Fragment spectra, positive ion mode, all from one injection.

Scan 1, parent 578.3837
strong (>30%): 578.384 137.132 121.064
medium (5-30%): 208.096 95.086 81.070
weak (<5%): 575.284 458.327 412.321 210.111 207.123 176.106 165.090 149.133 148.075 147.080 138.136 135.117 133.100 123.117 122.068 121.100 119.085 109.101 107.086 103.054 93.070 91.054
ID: Ion formula C31H57NNaO5S+; adduct and structure open. Another ion of the same compound would help confirm this. Eluted at 972 s.
Peak formulas, by exact mass: 578.384 C31H57NNaO5S+ precursor; 208.096 C11H14NO3+; 176.106 C11H14NO+; 165.090 C10H13O2+; 147.080 C10H11O+; 121.064 C8H9O+; 119.085 C9H11+; 109.101 C8H13+; 103.054 C8H7+; 95.086 C7H11+; 93.070 C7H9+; 81.070 C6H9+

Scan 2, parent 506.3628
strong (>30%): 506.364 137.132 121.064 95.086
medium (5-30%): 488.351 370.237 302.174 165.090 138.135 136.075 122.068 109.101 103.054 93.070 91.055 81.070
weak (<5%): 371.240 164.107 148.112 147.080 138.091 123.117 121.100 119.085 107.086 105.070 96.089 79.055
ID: C33H48NO3+; most likely C33H47NO3 as [M+H]+. No structure assigned. Eluted at 976 s.
Peak formulas, by exact mass: 506.364 C33H48NO3+ precursor; 488.351 C33H46NO2+ (loss of H2O); 370.237 C23H32NO3+; 302.174 C18H24NO3+; 165.090 C10H13O2+; 147.080 C10H11O+; 136.075 C8H10NO+; 121.064 C8H9O+; 119.085 C9H11+; 109.101 C8H13+; 107.086 C8H11+; 105.070 C8H9+; 103.054 C8H7+; 95.086 C7H11+; 93.070 C7H9+; 91.055 C7H7+; 81.070 C6H9+

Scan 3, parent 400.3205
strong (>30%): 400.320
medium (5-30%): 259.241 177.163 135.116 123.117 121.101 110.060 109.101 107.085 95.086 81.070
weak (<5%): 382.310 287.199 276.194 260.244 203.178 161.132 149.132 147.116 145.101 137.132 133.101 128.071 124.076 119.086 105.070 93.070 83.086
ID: Ion formula C26H42NO2+; adduct and structure open. Likely class: Prenol lipids. Eluted at 976 s.
Peak formulas, by exact mass: 400.320 C26H42NO2+ precursor; 382.310 C26H40NO+ (loss of H2O); 287.199 C19H27O2+; 276.194 C17H26NO2+; 259.241 C19H31+; 203.178 C15H23+; 177.163 C13H21+; 161.132 C12H17+; 149.132 C11H17+; 147.116 C11H15+; 145.101 C11H13+; 128.071 C6H10NO2+; 124.076 C7H10NO+; 119.086 C9H11+; 110.060 C6H8NO+; 109.101 C8H13+; 107.085 C8H11+; 105.070 C8H9+; 95.086 C7H11+; 93.070 C7H9+; 83.086 C6H11+; 81.070 C6H9+

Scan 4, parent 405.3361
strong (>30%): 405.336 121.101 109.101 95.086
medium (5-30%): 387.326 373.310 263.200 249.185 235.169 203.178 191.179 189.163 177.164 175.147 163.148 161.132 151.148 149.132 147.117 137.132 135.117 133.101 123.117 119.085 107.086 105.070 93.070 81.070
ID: Ion formula C26H45O3+; adduct and structure open. Eluted at 982 s.
Peak formulas, by exact mass: 387.326 C26H43O2+ (loss of H2O); 373.310 C25H41O2+ (loss of CH4O); 263.200 C17H27O2+; 249.185 C16H25O2+; 235.169 C15H23O2+; 203.178 C15H23+; 191.179 C14H23+; 189.163 C14H21+; 177.164 C13H21+; 175.147 C13H19+; 163.148 C12H19+; 161.132 C12H17+; 151.148 C11H19+; 149.132 C11H17+; 147.117 C11H15+; 119.085 C9H11+; 109.101 C8H13+; 107.086 C8H11+; 105.070 C8H9+; 95.086 C7H11+; 93.070 C7H9+; 81.070 C6H9+

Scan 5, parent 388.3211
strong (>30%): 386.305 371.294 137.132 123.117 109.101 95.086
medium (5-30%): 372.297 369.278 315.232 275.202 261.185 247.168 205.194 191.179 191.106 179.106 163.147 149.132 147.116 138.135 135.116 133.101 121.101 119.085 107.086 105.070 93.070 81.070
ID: C25H42NO2+; most likely C25H38O2 as [M+NH4]+. No structure assigned. Eluted at 982 s.
Peak formulas, by exact mass: 371.294 C25H39O2+ (loss of NH3); 315.232 C21H31O2+ (loss of C4H11N); 275.202 C18H27O2+; 261.185 C17H25O2+; 247.168 C16H23O2+; 205.194 C15H25+; 191.179 C14H23+; 191.106 C12H15O2+; 179.106 C11H15O2+; 163.147 C12H19+; 149.132 C11H17+; 147.116 C11H15+; 119.085 C9H11+; 109.101 C8H13+; 107.086 C8H11+; 105.070 C8H9+; 95.086 C7H11+; 93.070 C7H9+; 81.070 C6H9+

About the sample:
Species: Tethya (sponge)
Study design: Marine sponges of many genera from several tropical locations were profiled by LC-MS/MS to study bromotyrosine alkaloids and their link to the microbiome. The design is observational, comparing sponge genera, with technical replicate injections per specimen.
Preparation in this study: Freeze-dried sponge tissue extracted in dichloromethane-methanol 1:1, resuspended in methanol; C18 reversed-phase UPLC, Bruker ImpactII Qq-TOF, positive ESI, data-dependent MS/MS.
Extract: dichloromethane-methanol (1:1)
Material: frozen sponge tissue
Method: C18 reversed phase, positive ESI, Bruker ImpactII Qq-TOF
Setting: Solomon Islands
Project: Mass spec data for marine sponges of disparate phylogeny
